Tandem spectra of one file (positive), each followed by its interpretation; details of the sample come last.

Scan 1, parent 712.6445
peak 109.101 I=388 (C8H13+)
peak 111.117 I=91 (C8H15+)
peak 123.117 I=210 (C9H15+)
peak 127.112 I=177 (C8H15O+)
peak 137.132 I=108 (C10H17+)
peak 239.237 I=239 (C16H31O+)
peak 411.346 I=855 (C25H47O4+)
peak 439.378 I=999 (C27H51O4+)
peak 551.503 I=169 (C35H67O4+)
peak 579.534 I=441 (C37H71O4+)
Call: triacylglycerol; TG 40:0; C43H82O6; [M+NH4]+. Retention time: 554 s.

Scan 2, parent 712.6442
peak 109.101 I=310 (C8H13+)
peak 111.117 I=108 (C8H15+)
peak 123.117 I=174 (C9H15+)
peak 125.133 I=41 (C9H17+)
peak 137.133 I=96 (C10H17+)
peak 239.237 I=180 (C16H31O+)
peak 267.268 I=85 (C18H35O+)
peak 411.346 I=999 (C25H47O4+)
peak 439.378 I=743 (C27H51O4+)
peak 579.534 I=579 (C37H71O4+)
Call: Lipid: TG 40:0 (C43H82O6, [M+NH4]+). Sum composition; the individual chains are not resolved. Retention time: 559 s.

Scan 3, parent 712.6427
peak 109.101 I=277 (C8H13+)
peak 111.117 I=134 (C8H15+)
peak 123.117 I=153 (C9H15+)
peak 137.132 I=46 (C10H17+)
peak 239.237 I=112 (C16H31O+)
peak 267.268 I=136 (C18H35O+)
peak 411.347 I=999 (C25H47O4+)
peak 439.378 I=527 (C27H51O4+)
peak 579.536 I=335
peak 607.561 I=187
Call: The ion is best explained as C43H86NO6+. Retention time: 564 s.

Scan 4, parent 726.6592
peak 109.101 I=595 (C8H13+)
peak 123.117 I=422 (C9H15+)
peak 127.111 I=416 (C8H15O+)
peak 155.143 I=228 (C10H19O+)
peak 425.359 I=386
peak 439.379 I=510 (C27H51O4+)
peak 453.392 I=999 (C28H53O4+)
peak 467.406 I=474
peak 537.485 I=500
peak 565.514 I=377
Call: triacylglycerol; TG 41:0; C44H84O6; [M+NH4]+. Retention time: 604 s.

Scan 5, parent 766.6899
peak 109.101 I=513 (C8H13+)
peak 121.101 I=178
peak 137.132 I=206 (C10H17+)
peak 155.143 I=387 (C10H19O+)
peak 265.252 I=235 (C18H33O+)
peak 467.408 I=999 (C29H55O4+)
peak 493.423 I=660
peak 521.455 I=218 (C33H61O4+)
peak 549.486 I=249 (C35H65O4+)
peak 577.521 I=355 (C37H69O4+)
Call: Level 3: TG 44:1 | C47H88O6 | [M+NH4]+. Retention time: 648 s.

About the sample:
Listed for the study as a whole: Homo sapiens, Felis catus
MS platform: qExactive
Sample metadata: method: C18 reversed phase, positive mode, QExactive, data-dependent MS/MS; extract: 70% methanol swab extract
Project: Fermentation Festival Samples GNPS
Repository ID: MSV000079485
